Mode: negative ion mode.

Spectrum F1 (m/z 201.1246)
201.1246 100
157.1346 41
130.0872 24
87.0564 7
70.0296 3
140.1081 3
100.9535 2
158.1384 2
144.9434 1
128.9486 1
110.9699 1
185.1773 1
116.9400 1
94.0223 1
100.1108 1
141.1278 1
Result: Ala-Leu, C9H18N2O3, [M-H]-, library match (level 2). SMILES CC(C)CC(N=C(O)C(C)N)C(=O)O The spectrum does not separate it from Ala-Ile (CCC(C)C(NC(=O)C(C)N)C(=O)O). Eluted at 3.7 min. Collision energy 30.
Assigned peaks: 70.0296 C3H4NO- | 87.0564 C3H7N2O- | 130.0872 C6H12NO2- (loss of C3H5NO) | 140.1081 C8H14NO- (loss of CH3NO2) | 157.1346 C8H17N2O- (loss of CO2) | 201.1246 C9H17N2O3- (precursor)

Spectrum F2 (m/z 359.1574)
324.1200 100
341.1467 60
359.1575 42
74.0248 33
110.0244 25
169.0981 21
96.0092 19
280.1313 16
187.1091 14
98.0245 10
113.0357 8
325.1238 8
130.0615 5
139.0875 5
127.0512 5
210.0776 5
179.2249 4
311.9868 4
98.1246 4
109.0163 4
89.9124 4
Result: Best ion formula, uncertain: C14H23N4O7-. Eluted at 3.7 min. Collision energy 30.
Assigned peaks: 74.0248 C2H4NO2- | 96.0092 C4H2NO2- | 98.0245 C4H4NO2- | 110.0244 C5H4NO2- | 113.0357 C4H5N2O2- | 127.0512 C5H7N2O2- | 130.0615 C4H8N3O2- | 139.0875 C7H11N2O- | 169.0981 C8H13N2O2- | 187.1091 C8H15N2O3- | 210.0776 C10H12NO4- | 324.1200 C14H18N3O6- (loss of H2O + NH3) | 341.1467 C14H21N4O6- (loss of H2O) | 359.1575 C14H23N4O7- (precursor)

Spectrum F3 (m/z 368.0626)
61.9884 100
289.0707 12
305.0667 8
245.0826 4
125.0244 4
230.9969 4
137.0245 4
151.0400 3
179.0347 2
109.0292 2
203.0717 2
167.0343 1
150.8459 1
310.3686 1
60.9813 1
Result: Level 4: C15H14NO10-. Eluted at 3.8 min. Collision energy 30.
Assigned peaks: 125.0244 C6H5O3-

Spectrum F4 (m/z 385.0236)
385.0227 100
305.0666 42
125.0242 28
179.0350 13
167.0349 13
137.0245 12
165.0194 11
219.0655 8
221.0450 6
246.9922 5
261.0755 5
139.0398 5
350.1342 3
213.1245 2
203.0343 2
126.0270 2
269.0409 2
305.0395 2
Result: C15H13O10S-; most likely C15H14O10S as [M-H]-. No structure assigned. Eluted at 3.8 min. Collision energy 30.
Ranked candidates for C15H14O10S [M-H]-: O=S(=O)(O)Oc1c(O)cc(C2Oc3cc(O)cc(O)c3CC2O)cc1O: 21% | O=S(=O)(O)Oc1cc(C2Oc3cc(O)cc(O)c3CC2O)cc(O)c1O (in silico): 7% | O=S(=O)(O)OC1Cc2c(O)cc(O)cc2OC1c1cc(O)c(O)c(O)c1 (in silico): 3% | other: 69%
Assigned peaks: 125.0242 C6H5O3- | 137.0245 C7H5O3- | 139.0398 C7H7O3- | 165.0194 C8H5O4- | 167.0349 C8H7O4- | 179.0350 C9H7O4- | 203.0343 C11H7O4- | 219.0655 C12H11O4- | 221.0450 C11H9O5- | 246.9922 C8H7O7S- | 305.0666 C15H13O7- (loss of SO3) | 385.0227 C15H13O10S- (precursor)

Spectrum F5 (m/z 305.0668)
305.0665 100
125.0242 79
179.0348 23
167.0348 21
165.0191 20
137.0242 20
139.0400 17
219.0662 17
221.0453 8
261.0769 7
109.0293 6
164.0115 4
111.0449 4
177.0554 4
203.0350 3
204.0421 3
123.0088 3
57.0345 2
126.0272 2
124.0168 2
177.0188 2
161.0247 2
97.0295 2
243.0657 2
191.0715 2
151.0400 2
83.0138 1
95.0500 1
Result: [M-H]-, C15H14O7, Oc1cc(O)c2c(c1)OC(c1cc(O)c(O)c(O)c1)C(O)C2, Epigallocatechin [level 2] Possibly an in-source product of F4. Eluted at 3.8 min. Collision energy 30.
Assigned peaks: 57.0345 C3H5O- | 83.0138 C4H3O2- | 95.0500 C6H7O- | 97.0295 C5H5O2- | 109.0293 C6H5O2- | 111.0449 C6H7O2- | 125.0242 C6H5O3- (piece *c1cc(O)c(O)c(O)c1) | 137.0242 C7H5O3- | 139.0400 C7H7O3- | 151.0400 C8H7O3- | 161.0247 C9H5O3- | 165.0191 C8H5O4- | 167.0348 C8H7O4- | 177.0188 C9H5O4- | 177.0554 C10H9O3- | 179.0348 C9H7O4- (piece *C1Oc2cc(O)cc(O)c2CC1O) | 191.0715 C11H11O3- | 203.0350 C11H7O4- | 219.0662 C12H11O4- (loss of C3H2O3) | 221.0453 C11H9O5- (loss of C4H4O2) | 243.0657 C14H11O4- (loss of CH2O3) | 261.0769 C14H13O5- (loss of CO2) | 305.0665 C15H13O7- (precursor)

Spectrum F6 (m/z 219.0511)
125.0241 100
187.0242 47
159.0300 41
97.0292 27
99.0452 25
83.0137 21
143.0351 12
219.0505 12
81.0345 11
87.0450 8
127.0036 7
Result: The ion is C8H11O7-. Eluted at 3.8 min. Collision energy 30.
Assigned peaks: 81.0345 C5H5O- | 83.0137 C4H3O2- | 87.0450 C4H7O2- | 97.0292 C5H5O2- | 99.0452 C5H7O2- | 125.0241 C6H5O3- (loss of C2H6O4) | 127.0036 C5H3O4- (loss of C3H8O3) | 143.0351 C6H7O4- (loss of C2H4O3) | 159.0300 C6H7O5- (loss of C2H4O2) | 187.0242 C7H7O6- (loss of CH4O) | 219.0505 C8H11O7- (precursor)

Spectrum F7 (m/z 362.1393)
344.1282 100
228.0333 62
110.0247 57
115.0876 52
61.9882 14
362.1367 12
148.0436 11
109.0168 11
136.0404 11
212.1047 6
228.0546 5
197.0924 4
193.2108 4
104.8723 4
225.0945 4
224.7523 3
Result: The ion is C14H24N3O6S-. Likely class: Polypeptides. Eluted at 3.9 min. Collision energy 30.
Assigned peaks: 109.0168 C5H3NO2-• | 110.0247 C5H4NO2- | 115.0876 C5H11N2O- | 136.0404 C7H6NO2- | 148.0436 C5H10NO2S- | 197.0924 C9H13N2O3- | 212.1047 C9H14N3O3- | 228.0333 C9H10NO4S- | 228.0546 C6H14NO6S- | 344.1282 C14H22N3O5S- (loss of H2O) | 362.1367 C14H24N3O6S- (precursor)

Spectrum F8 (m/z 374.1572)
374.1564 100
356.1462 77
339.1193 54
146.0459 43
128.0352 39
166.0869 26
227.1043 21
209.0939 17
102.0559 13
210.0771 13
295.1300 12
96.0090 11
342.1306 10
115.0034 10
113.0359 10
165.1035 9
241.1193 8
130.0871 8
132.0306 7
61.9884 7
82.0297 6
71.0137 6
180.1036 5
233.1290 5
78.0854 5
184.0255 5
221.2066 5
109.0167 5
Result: C15H24N3O8-; most likely C15H25N3O8 as [M-H]-. No structure assigned. Eluted at 3.9 min. Collision energy 30.
Ranked candidates for C15H25N3O8 [M-H]-: Asp-Leu-Glu, CC(C)CC(NC(=O)C(N)CC(=O)O)C(=O)NC(CCC(=O)O)C(=O)O: 30% | Asp-Ile-Glu, CCC(C)C(NC(=O)C(N)CC(=O)O)C(=O)NC(CCC(=O)O)C(=O)O: 27% | other: 43%
Assigned peaks: 71.0137 C3H3O2- | 82.0297 C4H4NO- | 96.0090 C4H2NO2- | 102.0559 C4H8NO2- | 113.0359 C4H5N2O2- | 115.0034 C4H3O4- | 128.0352 C5H6NO3- | 130.0871 C6H12NO2- | 132.0306 C4H6NO4- | 146.0459 C5H8NO4- | 165.1035 C9H13N2O- | 166.0869 C9H12NO2- | 180.1036 C10H14NO2- | 184.0255 C7H6NO5- | 209.0939 C10H13N2O3- | 210.0771 C10H12NO4- | 227.1043 C10H15N2O4- | 233.1290 C13H17N2O2- | 241.1193 C11H17N2O4- | 295.1300 C14H19N2O5- (loss of CH5NO3) | 339.1193 C15H19N2O7- (loss of H2O + NH3) | 342.1306 C14H20N3O7- (loss of CH4O) | 356.1462 C15H22N3O7- (loss of H2O) | 374.1564 C15H24N3O8- (precursor)

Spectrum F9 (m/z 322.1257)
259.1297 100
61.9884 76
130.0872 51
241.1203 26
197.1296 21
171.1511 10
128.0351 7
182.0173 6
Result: The ion is best explained as C11H20N3O8-. Eluted at 3.9 min. Collision energy 30.
Assigned peaks: 128.0351 C5H6NO3- | 130.0872 C6H12NO2- | 171.1511 C9H19N2O- | 197.1296 C10H17N2O2-

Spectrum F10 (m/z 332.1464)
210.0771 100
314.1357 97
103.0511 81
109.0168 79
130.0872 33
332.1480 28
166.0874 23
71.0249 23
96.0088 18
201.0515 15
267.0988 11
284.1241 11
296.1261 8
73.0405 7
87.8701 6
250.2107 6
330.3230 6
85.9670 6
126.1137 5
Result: C13H22N3O7-; most likely C13H23N3O7 as [M-H]-. No structure assigned. Likely class: Polypeptides. Eluted at 4.0 min. Collision energy 30.
Ranked candidates for C13H23N3O7 [M-H]-: Ser-Asp-Ile, CCC(C)C(NC(=O)C(CC(=O)O)NC(=O)C(N)CO)C(=O)O: 8% | Ser-Asp-Leu, CC(C)CC(NC(=O)C(CC(=O)O)NC(=O)C(N)CO)C(=O)O: 7% | other: 85%
Assigned peaks: 71.0249 C2H3N2O- | 73.0405 C2H5N2O- | 96.0088 C4H2NO2- | 103.0511 C3H7N2O2- | 109.0168 C5H3NO2-• | 130.0872 C6H12NO2- | 166.0874 C9H12NO2- | 201.0515 C7H9N2O5- | 210.0771 C10H12NO4- | 267.0988 C12H15N2O5- (loss of CH7NO2) | 284.1241 C12H18N3O5- (loss of CH4O2) | 296.1261 C13H18N3O5- (loss of 2 H2O) | 314.1357 C13H20N3O6- (loss of H2O) | 332.1480 C13H22N3O7- (precursor)

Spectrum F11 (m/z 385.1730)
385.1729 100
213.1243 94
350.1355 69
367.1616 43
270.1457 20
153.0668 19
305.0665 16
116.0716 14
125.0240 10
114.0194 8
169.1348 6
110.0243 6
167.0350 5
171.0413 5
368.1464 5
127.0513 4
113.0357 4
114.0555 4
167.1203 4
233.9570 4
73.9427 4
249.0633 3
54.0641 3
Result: C16H25N4O7-; most likely C16H26N4O7 as [M-H]-. No structure assigned. Eluted at 4.0 min. Collision energy 30.
Ranked candidates for C16H26N4O7 [M-H]-: CC(C)C(NC(=O)C1CCCN1C(=O)CNC(=O)C(N)CC(=O)O)C(=O)O (in silico): 21% | other: 79%
Assigned peaks: 110.0243 C5H4NO2- | 113.0357 C4H5N2O2- | 114.0194 C4H4NO3- | 114.0555 C5H8NO2- | 116.0716 C5H10NO2- | 125.0240 C6H5O3- | 127.0513 C5H7N2O2- | 153.0668 C7H9N2O2- | 167.0350 C8H7O4- | 169.1348 C9H17N2O- | 171.0413 C6H7N2O4- | 213.1243 C10H17N2O3- | 270.1457 C12H20N3O4- | 350.1355 C16H20N3O6- (loss of H2O + NH3) | 367.1616 C16H23N4O6- (loss of H2O) | 368.1464 C16H22N3O7- (loss of NH3) | 385.1729 C16H25N4O7- (precursor)

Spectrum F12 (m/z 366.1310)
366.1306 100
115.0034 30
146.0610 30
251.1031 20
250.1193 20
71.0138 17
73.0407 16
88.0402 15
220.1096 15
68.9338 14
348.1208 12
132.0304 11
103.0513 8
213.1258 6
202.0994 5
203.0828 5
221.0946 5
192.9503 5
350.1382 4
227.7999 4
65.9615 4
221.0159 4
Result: C16H20N3O7-; most likely C16H21N3O7 as [M-H]-. No structure assigned. Eluted at 4.1 min. Collision energy 30.
Ranked candidates for C16H21N3O7 [M-H]-: Ser-Phe-Asp, NC(CO)C(=O)NC(Cc1ccccc1)C(=O)NC(CC(=O)O)C(=O)O: 22% | Tyr-Ala-Asp, CC(NC(=O)C(N)Cc1ccc(O)cc1)C(=O)NC(CC(=O)O)C(=O)O: 15% | Phe-Ser-Asp, NC(Cc1ccccc1)C(=O)NC(CO)C(=O)NC(CC(=O)O)C(=O)O: 10% | Ala-Tyr-Asp, CC(N)C(=O)NC(Cc1ccc(O)cc1)C(=O)NC(CC(=O)O)C(=O)O: 7% | other: 46%
Assigned peaks: 71.0138 C3H3O2- | 73.0407 C2H5N2O- | 88.0402 C3H6NO2- | 103.0513 C3H7N2O2- | 115.0034 C4H3O4- | 132.0304 C4H6NO4- | 146.0610 C9H8NO- | 202.0994 C11H12N3O- | 203.0828 C11H11N2O2- | 220.1096 C11H14N3O2- | 250.1193 C12H16N3O3- | 251.1031 C12H15N2O4- | 348.1208 C16H18N3O6- (loss of H2O) | 366.1306 C16H20N3O7- (precursor)

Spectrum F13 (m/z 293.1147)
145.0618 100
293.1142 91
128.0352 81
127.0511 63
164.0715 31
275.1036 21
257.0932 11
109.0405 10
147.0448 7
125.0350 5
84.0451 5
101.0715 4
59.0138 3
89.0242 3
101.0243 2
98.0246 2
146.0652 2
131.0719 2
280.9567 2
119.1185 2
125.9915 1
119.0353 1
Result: The ion is C14H17N2O5-. Eluted at 4.2 min. Collision energy 30.
Assigned peaks: 84.0451 C4H6NO- | 109.0405 C5H5N2O- | 125.0350 C5H5N2O2- | 127.0511 C5H7N2O2- | 128.0352 C5H6NO3- | 145.0618 C5H9N2O3- | 147.0448 C9H7O2- | 164.0715 C9H10NO2- | 257.0932 C14H13N2O3- (loss of 2 H2O) | 275.1036 C14H15N2O4- (loss of H2O) | 293.1142 C14H17N2O5- (precursor)

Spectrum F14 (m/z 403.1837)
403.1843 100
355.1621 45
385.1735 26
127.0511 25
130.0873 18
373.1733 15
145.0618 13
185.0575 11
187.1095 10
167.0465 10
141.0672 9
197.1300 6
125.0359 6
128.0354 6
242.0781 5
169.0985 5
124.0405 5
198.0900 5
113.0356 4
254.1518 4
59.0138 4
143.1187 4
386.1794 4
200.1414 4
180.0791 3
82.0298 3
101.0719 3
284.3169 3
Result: C16H27N4O8-; most likely C16H28N4O8 as [M-H]-. No structure assigned. Eluted at 4.2 min. Collision energy 30.
Ranked candidates for C16H28N4O8 [M-H]-: CCC(C)C(NC(=O)C(CO)NC(=O)CNC(=O)C(N)CCC(=O)O)C(=O)O (in silico): 6% | CC(C)CC(NC(=O)C(CO)NC(=O)CNC(=O)C(N)CCC(=O)O)C(=O)O (in silico): 5% | other: 89%
Assigned peaks: 59.0138 C2H3O2- | 82.0298 C4H4NO- | 101.0719 C4H9N2O- | 113.0356 C4H5N2O2- | 124.0405 C6H6NO2- | 125.0359 C5H5N2O2- | 127.0511 C5H7N2O2- | 128.0354 C5H6NO3- | 130.0873 C6H12NO2- | 141.0672 C6H9N2O2- | 143.1187 C7H15N2O- | 145.0618 C5H9N2O3- | 167.0465 C7H7N2O3- | 169.0985 C8H13N2O2- | 185.0575 C7H9N2O4- | 187.1095 C8H15N2O3- | 197.1300 C10H17N2O2- | 198.0900 C10H14O4-• | 242.0781 C9H12N3O5- | 254.1518 C12H20N3O3- | 355.1621 C15H23N4O6- (loss of CH4O2) | 373.1733 C15H25N4O7- (loss of CH2O) | 385.1735 C16H25N4O7- (loss of H2O) | 403.1843 C16H27N4O8- (precursor)

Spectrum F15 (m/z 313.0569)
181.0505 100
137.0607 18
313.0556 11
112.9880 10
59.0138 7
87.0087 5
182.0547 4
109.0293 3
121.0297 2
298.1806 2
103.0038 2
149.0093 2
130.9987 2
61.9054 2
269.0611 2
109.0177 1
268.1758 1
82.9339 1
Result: Best ion formula, uncertain: C13H13O9-. Eluted at 4.2 min. Collision energy 30.
Assigned peaks: 59.0138 C2H3O2- | 87.0087 C3H3O3- | 112.9880 C4HO4- | 137.0607 C8H9O2- | 181.0505 C9H9O4- | 313.0556 C13H13O9- (precursor)

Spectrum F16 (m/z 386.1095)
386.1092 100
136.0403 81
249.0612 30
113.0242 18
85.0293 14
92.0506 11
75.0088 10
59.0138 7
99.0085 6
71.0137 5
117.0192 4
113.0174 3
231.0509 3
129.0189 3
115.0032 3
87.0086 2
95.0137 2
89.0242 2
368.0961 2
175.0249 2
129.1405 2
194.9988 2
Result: The ion is C16H20NO10-. Likely class: Organooxygen compounds. Eluted at 4.2 min. Collision energy 30.
Assigned peaks: 59.0138 C2H3O2- | 71.0137 C3H3O2- | 75.0088 C2H3O3- | 85.0293 C4H5O2- | 92.0506 C6H6N- | 99.0085 C4H3O3- | 113.0242 C5H5O3- | 117.0192 C4H5O4- | 136.0403 C7H6NO2- | 249.0612 C9H13O8- | 386.1092 C16H20NO10- (precursor)

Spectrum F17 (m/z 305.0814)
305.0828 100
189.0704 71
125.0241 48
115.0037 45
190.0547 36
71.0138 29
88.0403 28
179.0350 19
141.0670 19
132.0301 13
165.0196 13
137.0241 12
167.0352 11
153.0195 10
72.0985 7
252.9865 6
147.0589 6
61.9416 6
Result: C11H17N2O6S-; most likely C11H18N2O6S as [M-H]-. No structure assigned. Eluted at 4.3 min. Collision energy 30.
Ranked candidates for C11H18N2O6S [M-H]-: CSCCC(NC(C)=O)C(=O)NC(CC(=O)O)C(=O)O (in silico): 22% | other: 78%
Assigned peaks: 71.0138 C3H3O2- | 88.0403 C3H6NO2- | 115.0037 C4H3O4- | 125.0241 C6H5O3- | 132.0301 C4H6NO4- | 137.0241 C7H5O3- | 141.0670 C6H9N2O2- | 147.0589 C5H11N2OS- | 153.0195 C7H5O4- | 165.0196 C8H5O4- | 167.0352 C8H7O4- | 179.0350 C9H7O4- | 189.0704 C7H13N2O2S- | 190.0547 C7H12NO3S- | 305.0828 C11H17N2O6S- (precursor)

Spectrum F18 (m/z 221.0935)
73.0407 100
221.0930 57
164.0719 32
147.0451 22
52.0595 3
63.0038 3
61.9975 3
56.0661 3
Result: The ion is C11H13N2O3-. Likely class: Carboxylic acids and derivatives. Eluted at 4.3 min. Collision energy 30.
Assigned peaks: 73.0407 C2H5N2O- | 147.0451 C9H7O2- (loss of C2H6N2O) | 164.0719 C9H10NO2- (loss of C2H3NO) | 221.0930 C11H13N2O3- (precursor)

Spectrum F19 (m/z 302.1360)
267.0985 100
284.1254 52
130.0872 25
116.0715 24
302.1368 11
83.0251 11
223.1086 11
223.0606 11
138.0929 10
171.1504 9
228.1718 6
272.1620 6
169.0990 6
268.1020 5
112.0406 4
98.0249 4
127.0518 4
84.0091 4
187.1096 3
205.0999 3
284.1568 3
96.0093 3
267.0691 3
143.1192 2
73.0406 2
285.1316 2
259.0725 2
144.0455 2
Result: C12H20N3O6-; most likely C12H21N3O6 as [M-H]-. No structure assigned. Likely class: Polypeptides. Eluted at 4.3 min. Collision energy 30.
Ranked candidates for C12H21N3O6 [M-H]-: Asp-Gly-Leu, CC(C)CC(NC(=O)CNC(=O)C(N)CC(=O)O)C(=O)O: 18% | Asp-Gly-Ile, CCC(C)C(NC(=O)CNC(=O)C(N)CC(=O)O)C(=O)O: 8% | other: 74%
Assigned peaks: 83.0251 C3H3N2O- | 112.0406 C5H6NO2- | 116.0715 C5H10NO2- | 130.0872 C6H12NO2- | 138.0929 C8H12NO- | 169.0990 C8H13N2O2- | 171.1504 C9H19N2O- | 223.0606 C11H11O5- (loss of CH9N3O) | 223.1086 C11H15N2O3- (loss of CH5NO3) | 267.0985 C12H15N2O5- (loss of H2O + NH3) | 284.1254 C12H18N3O5- (loss of H2O) | 302.1368 C12H20N3O6- (precursor)

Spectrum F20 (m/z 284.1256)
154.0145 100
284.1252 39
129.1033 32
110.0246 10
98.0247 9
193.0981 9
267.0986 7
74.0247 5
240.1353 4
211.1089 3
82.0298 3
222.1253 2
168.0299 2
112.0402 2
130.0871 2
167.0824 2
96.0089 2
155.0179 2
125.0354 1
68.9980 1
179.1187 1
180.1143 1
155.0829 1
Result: Best ion formula, uncertain: C12H18N3O5-. Likely class: Carboxylic acids and derivatives. May be an in-source fragment of F19. Eluted at 4.4 min. Collision energy 30.
Assigned peaks: 74.0247 C2H4NO2- | 98.0247 C4H4NO2- | 110.0246 C5H4NO2- | 129.1033 C6H13N2O- | 154.0145 C6H4NO4- | 193.0981 C10H13N2O2- (loss of C2H5NO3) | 240.1353 C11H18N3O3- (loss of CO2) | 267.0986 C12H15N2O5- (loss of NH3) | 284.1252 C12H18N3O5- (precursor)

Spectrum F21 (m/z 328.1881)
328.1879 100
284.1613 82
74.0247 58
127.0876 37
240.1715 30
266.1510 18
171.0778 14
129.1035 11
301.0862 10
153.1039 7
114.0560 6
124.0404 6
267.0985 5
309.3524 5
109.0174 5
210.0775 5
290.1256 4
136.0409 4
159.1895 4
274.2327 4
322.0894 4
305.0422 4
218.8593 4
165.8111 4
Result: C15H26N3O5-; most likely C15H27N3O5 as [M-H]-. No structure assigned. Eluted at 4.4 min. Collision energy 30.
Ranked candidates for C15H27N3O5 [M-H]-: Ile-Pro-Thr, CCC(C)C(N)C(=O)N1CCCC1C(=O)NC(C(=O)O)C(C)O: 6% | Leu-Pro-Thr, CC(C)CC(N)C(=O)N1CCCC1C(=O)NC(C(=O)O)C(C)O: 4% | other: 90%
Assigned peaks: 74.0247 C2H4NO2- | 114.0560 C5H8NO2- | 124.0404 C6H6NO2- | 127.0876 C6H11N2O- | 129.1035 C6H13N2O- | 136.0409 C7H6NO2- | 153.1039 C8H13N2O- | 171.0778 C7H11N2O3- | 210.0775 C10H12NO4- | 240.1715 C12H22N3O2- (loss of C3H4O3) | 266.1510 C13H20N3O3- (loss of C2H6O2) | 284.1613 C13H22N3O4- (loss of C2H4O) | 328.1879 C15H26N3O5- (precursor)

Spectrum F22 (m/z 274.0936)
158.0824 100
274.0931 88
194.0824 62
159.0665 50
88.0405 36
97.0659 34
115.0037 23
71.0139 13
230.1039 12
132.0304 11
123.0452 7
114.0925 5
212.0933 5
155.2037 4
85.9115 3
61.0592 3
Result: The ion is C11H16NO7-. Likely class: Carboxylic acids and derivatives. Eluted at 4.4 min. Collision energy 30.
Assigned peaks: 71.0139 C3H3O2- | 88.0405 C3H6NO2- | 97.0659 C6H9O- | 114.0925 C6H12NO- | 115.0037 C4H3O4- | 123.0452 C7H7O2- | 132.0304 C4H6NO4- | 158.0824 C7H12NO3- | 159.0665 C7H11O4- | 194.0824 C10H12NO3- (loss of CH4O4) | 212.0933 C10H14NO4- (loss of CH2O3) | 230.1039 C10H16NO5- (loss of CO2) | 274.0931 C11H16NO7- (precursor)

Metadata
MS platform: Thermo Scientific Q Exactive Plus
Repository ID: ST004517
